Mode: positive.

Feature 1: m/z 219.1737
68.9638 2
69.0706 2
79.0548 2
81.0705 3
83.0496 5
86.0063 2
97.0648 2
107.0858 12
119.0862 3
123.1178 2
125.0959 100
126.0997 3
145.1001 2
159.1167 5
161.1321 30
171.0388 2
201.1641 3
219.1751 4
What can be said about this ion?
Ion formula C15H23O+; adduct and structure open. (p = 1.00). Retention 10.6 min.
Peak formulas, by exact mass: 83.0496 = C5H7O+; 107.0858 = C8H11+; 125.0959 = C8H13O+ (loss of C7H10); 159.1167 = C12H15+ (loss of C3H8O); 161.1321 = C12H17+ (loss of C3H6O); 219.1751 = precursor

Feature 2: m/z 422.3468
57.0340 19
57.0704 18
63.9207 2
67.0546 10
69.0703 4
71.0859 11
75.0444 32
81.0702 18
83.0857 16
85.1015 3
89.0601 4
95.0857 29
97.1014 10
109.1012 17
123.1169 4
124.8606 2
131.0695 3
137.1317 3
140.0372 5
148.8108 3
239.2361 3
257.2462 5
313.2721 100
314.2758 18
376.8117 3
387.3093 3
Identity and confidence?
Ion C22H48NO6+, likely [M+NH4]+ of C22H44O6; structure open. (p = 0.99). Retention 10.6 min.
Structure candidates for C22H44O6 [M+NH4]+, most likely first: [3-(2,3-dihydroxypropoxy)-2-hydroxypropyl] hexadecanoate, CCCCCCCCCCCCCCCC(=O)OCC(O)COCC(O)CO, p=0.42; CC(C)CCCCCCCCCCCCC(=O)OCC(O)COCC(O)CO, p=0.05; CCCCCCCCCCCCCCCC(=O)OC(CO)COCC(O)CO (in silico), p=0.05; [2-(2,3-dihydroxypropoxy)-3-hydroxypropyl] hexadecanoate, CCCCCCCCCCCCCCCC(=O)OCC(CO)OCC(O)CO, p=0.04; none of these, p=0.44
Peak formulas, by exact mass: 57.0340 = C3H5O+; 57.0704 = C4H9+; 67.0546 = C5H7+; 69.0703 = C5H9+; 71.0859 = C5H11+; 75.0444 = C3H7O2+; 81.0702 = C6H9+; 83.0857 = C6H11+; 95.0857 = C7H11+; 97.1014 = C7H13+; 109.1012 = C8H13+; 257.2462 = C16H33O2+; 313.2721 = C19H37O3+

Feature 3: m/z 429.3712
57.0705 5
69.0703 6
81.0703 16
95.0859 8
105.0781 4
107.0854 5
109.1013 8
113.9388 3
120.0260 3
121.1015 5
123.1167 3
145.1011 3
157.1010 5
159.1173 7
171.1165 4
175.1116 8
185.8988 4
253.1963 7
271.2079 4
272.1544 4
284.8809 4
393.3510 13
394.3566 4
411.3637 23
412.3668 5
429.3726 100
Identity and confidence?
Ion formula C29H49O2+; adduct and structure open. (p = 0.99). Retention 10.8 min.
Peak formulas, by exact mass: 57.0705 = C4H9+; 69.0703 = C5H9+; 81.0703 = C6H9+; 95.0859 = C7H11+; 107.0854 = C8H11+; 109.1013 = C8H13+; 121.1015 = C9H13+; 123.1167 = C9H15+; 145.1011 = C11H13+; 157.1010 = C12H13+; 159.1173 = C12H15+; 171.1165 = C13H15+; 175.1116 = C12H15O+; 393.3510 = C29H45+ (loss of 2 H2O); 411.3637 = C29H47O+ (loss of H2O); 429.3726 = precursor

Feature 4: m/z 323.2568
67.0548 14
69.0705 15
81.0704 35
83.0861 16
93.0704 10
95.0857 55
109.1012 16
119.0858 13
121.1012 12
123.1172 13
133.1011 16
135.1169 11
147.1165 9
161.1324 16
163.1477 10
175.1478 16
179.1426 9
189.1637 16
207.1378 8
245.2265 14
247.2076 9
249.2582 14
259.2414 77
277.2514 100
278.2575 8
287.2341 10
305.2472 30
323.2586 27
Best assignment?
Ion formula C20H35O3+; adduct and structure open. (p = 1.00). Retention 11.1 min.
Peak formulas, by exact mass: 67.0548 = C5H7+; 69.0705 = C5H9+; 81.0704 = C6H9+; 83.0861 = C6H11+; 93.0704 = C7H9+; 95.0857 = C7H11+; 109.1012 = C8H13+; 119.0858 = C9H11+; 121.1012 = C9H13+; 123.1172 = C9H15+; 133.1011 = C10H13+; 135.1169 = C10H15+; 147.1165 = C11H15+; 161.1324 = C12H17+; 163.1477 = C12H19+; 175.1478 = C13H19+; 179.1426 = C12H19O+; 189.1637 = C14H21+; 207.1378 = C13H19O2+; 245.2265 = C18H29+ (loss of C2H6O3); 249.2582 = C18H33+ (loss of C2H2O3); 259.2414 = C19H31+ (loss of CH2O2 + H2O); 277.2514 = C19H33O+ (loss of CH2O2); 305.2472 = C20H33O2+ (loss of H2O); 323.2586 = precursor

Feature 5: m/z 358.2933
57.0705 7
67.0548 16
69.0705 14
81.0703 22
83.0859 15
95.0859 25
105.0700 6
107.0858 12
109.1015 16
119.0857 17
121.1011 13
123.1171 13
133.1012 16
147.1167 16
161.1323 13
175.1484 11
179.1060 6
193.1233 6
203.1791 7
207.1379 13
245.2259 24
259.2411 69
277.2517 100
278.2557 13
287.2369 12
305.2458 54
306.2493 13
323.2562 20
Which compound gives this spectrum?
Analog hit: Nephrosteranic acid | CCCCCCCCCCCC1OC(=O)C(C)C1C(=O)O | [M+NH4]+ | delta +42.0470 | +C3H6. (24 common, 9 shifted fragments) That gives C20H36O4 ([M+NH4]+). Suggests C3H6 more (longer chain). Treat the relationship as a lead only. Retention 11.2 min.
Peak formulas, by exact mass: 57.0705 = C4H9+; 67.0548 = C5H7+; 69.0705 = C5H9+; 81.0703 = C6H9+; 83.0859 = C6H11+; 95.0859 = C7H11+; 105.0700 = C8H9+; 107.0858 = C8H11+; 109.1015 = C8H13+; 119.0857 = C9H11+; 121.1011 = C9H13+; 123.1171 = C9H15+; 133.1012 = C10H13+; 147.1167 = C11H15+; 161.1323 = C12H17+; 175.1484 = C13H19+; 179.1060 = C11H15O2+; 193.1233 = C12H17O2+; 259.2411 = C19H31+ (loss of CH9NO4); 277.2517 = C19H33O+ (loss of CH7NO3); 287.2369 = C20H31O+ (loss of H9NO3); 305.2458 = C20H33O2+ (loss of 2 H2O + NH3); 323.2562 = C20H35O3+ (loss of H2O + NH3)

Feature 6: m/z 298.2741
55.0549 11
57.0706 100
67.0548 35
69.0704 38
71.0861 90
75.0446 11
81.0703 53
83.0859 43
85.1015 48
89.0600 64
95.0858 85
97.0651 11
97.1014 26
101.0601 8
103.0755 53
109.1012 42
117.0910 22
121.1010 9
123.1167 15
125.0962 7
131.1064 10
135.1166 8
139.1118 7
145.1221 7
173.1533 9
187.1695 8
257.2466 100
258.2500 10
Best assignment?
Ion formula C18H36NO2+; adduct and structure open. (p = 1.00). Retention 11.3 min.
Peak formulas, by exact mass: 55.0549 = C4H7+; 57.0706 = C4H9+; 67.0548 = C5H7+; 69.0704 = C5H9+; 71.0861 = C5H11+; 75.0446 = C3H7O2+; 81.0703 = C6H9+; 83.0859 = C6H11+; 85.1015 = C6H13+; 95.0858 = C7H11+; 97.0651 = C6H9O+; 97.1014 = C7H13+; 101.0601 = C5H9O2+; 103.0755 = C5H11O2+; 109.1012 = C8H13+; 117.0910 = C6H13O2+; 121.1010 = C9H13+; 123.1167 = C9H15+; 125.0962 = C8H13O+; 131.1064 = C7H15O2+; 135.1166 = C10H15+; 139.1118 = C9H15O+; 145.1221 = C8H17O2+; 173.1533 = C10H21O2+; 187.1695 = C11H23O2+; 257.2466 = C16H33O2+ (loss of C2H3N)

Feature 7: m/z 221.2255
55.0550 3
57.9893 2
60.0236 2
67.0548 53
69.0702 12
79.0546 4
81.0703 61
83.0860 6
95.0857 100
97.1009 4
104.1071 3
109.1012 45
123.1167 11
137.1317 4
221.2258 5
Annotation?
Ion formula C16H29+; adduct and structure open. (p = 1.00). Retention 11.3 min.
Peak formulas, by exact mass: 67.0548 = C5H7+; 69.0702 = C5H9+; 81.0703 = C6H9+; 83.0860 = C6H11+; 95.0857 = C7H11+; 109.1012 = C8H13+; 123.1167 = C9H15+ (loss of C7H14); 221.2258 = precursor

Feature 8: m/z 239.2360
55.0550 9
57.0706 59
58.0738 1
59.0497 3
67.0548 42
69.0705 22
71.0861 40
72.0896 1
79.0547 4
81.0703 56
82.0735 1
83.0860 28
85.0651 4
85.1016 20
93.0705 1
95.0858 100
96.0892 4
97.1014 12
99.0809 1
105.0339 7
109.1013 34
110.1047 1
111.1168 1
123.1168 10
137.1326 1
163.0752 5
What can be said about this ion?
Ion formula C16H31O+; adduct and structure open. Likely class: Fatty Acyls. (p = 1.00). Retention 11.3 min.
Peak formulas, by exact mass: 55.0550 = C4H7+; 57.0706 = C4H9+; 67.0548 = C5H7+; 69.0705 = C5H9+; 71.0861 = C5H11+; 79.0547 = C6H7+; 81.0703 = C6H9+; 83.0860 = C6H11+; 85.1016 = C6H13+; 95.0858 = C7H11+; 97.1014 = C7H13+; 109.1013 = C8H13+; 123.1168 = C9H15+

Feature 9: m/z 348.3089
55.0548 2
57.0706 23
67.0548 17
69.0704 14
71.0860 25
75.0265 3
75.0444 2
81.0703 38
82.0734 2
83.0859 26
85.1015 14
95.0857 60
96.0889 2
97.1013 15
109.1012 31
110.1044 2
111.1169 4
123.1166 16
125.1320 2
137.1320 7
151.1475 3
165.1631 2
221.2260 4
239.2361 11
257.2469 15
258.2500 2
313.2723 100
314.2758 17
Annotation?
[M+NH4]+ of C19H38O4. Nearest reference: MG 16:0; the fit is partial. Retention 11.4 min.
Peak formulas, by exact mass: 71.0860 = C5H11+; 75.0444 = C3H7O2+; 81.0703 = C6H9+; 83.0859 = C6H11+; 85.1015 = C6H13+; 95.0857 = C7H11+; 97.1013 = C7H13+; 109.1012 = C8H13+; 111.1169 = C8H15+; 123.1166 = C9H15+; 125.1320 = C9H17+; 137.1320 = C10H17+; 151.1475 = C11H19+; 165.1631 = C12H21+; 239.2361 = C16H31O+; 257.2469 = C16H33O2+ (loss of C3H9NO2); 313.2723 = C19H37O3+ (loss of H2O + NH3)

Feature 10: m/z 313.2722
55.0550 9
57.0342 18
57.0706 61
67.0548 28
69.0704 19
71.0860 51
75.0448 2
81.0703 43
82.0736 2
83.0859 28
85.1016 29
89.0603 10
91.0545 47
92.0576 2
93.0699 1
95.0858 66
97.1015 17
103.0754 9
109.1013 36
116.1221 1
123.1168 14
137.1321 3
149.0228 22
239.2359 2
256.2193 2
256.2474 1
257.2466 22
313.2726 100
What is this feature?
Ion formula C19H37O3+; adduct and structure open. (p = 1.00). Retention 11.4 min.
Peak formulas, by exact mass: 55.0550 = C4H7+; 57.0342 = C3H5O+; 57.0706 = C4H9+; 67.0548 = C5H7+; 69.0704 = C5H9+; 71.0860 = C5H11+; 81.0703 = C6H9+; 83.0859 = C6H11+; 85.1016 = C6H13+; 91.0545 = C7H7+; 95.0858 = C7H11+; 97.1015 = C7H13+; 103.0754 = C5H11O2+; 109.1013 = C8H13+; 123.1168 = C9H15+; 137.1321 = C10H17+; 257.2466 = C16H33O2+ (loss of C3H4O); 313.2726 = precursor

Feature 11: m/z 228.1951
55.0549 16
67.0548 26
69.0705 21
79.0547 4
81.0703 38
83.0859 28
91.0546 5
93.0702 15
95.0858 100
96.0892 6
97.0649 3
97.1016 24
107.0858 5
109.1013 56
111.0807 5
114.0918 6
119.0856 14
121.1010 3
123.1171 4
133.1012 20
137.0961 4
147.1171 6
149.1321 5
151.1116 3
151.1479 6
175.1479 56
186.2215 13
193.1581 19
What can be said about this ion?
Ion formula C13H26NO2+; adduct and structure open. (p = 1.00). Retention 11.9 min.
Peak formulas, by exact mass: 55.0549 = C4H7+; 67.0548 = C5H7+; 69.0705 = C5H9+; 79.0547 = C6H7+; 81.0703 = C6H9+; 83.0859 = C6H11+; 91.0546 = C7H7+; 93.0702 = C7H9+; 95.0858 = C7H11+; 97.1016 = C7H13+; 107.0858 = C8H11+; 109.1013 = C8H13+; 111.0807 = C7H11O+; 114.0918 = C6H12NO+; 119.0856 = C9H11+; 123.1171 = C9H15+; 133.1012 = C10H13+ (loss of C3H13NO2); 147.1171 = C11H15+ (loss of C2H11NO2); 149.1321 = C11H17+ (loss of C2H9NO2); 151.1479 = C11H19+ (loss of C2H7NO2); 175.1479 = C13H19+ (loss of 2 H2O + NH3); 193.1581 = C13H21O+ (loss of H2O + NH3)

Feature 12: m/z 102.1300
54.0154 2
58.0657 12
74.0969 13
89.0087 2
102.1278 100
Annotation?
Ion C6H16N+, likely [M+H]+ of C6H15N; structure open. (p = 0.90). Retention 12.0 min.
Structure candidates for C6H15N [M+H]+, most likely first: Triethylamine, CCN(CC)CC, p=0.12; hexylamine, CCCCCCN, p=0.11; none of these, p=0.77
Peak formulas, by exact mass: 58.0657 = C3H8N+ (loss of C3H8); 74.0969 = C4H12N+ (loss of C2H4); 102.1278 = precursor

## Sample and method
Organisms in the study include: Bacteria, Fungi
MS platform: Q Exactive Plus
Setting: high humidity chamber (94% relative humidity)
Material: building material coupon swab
Data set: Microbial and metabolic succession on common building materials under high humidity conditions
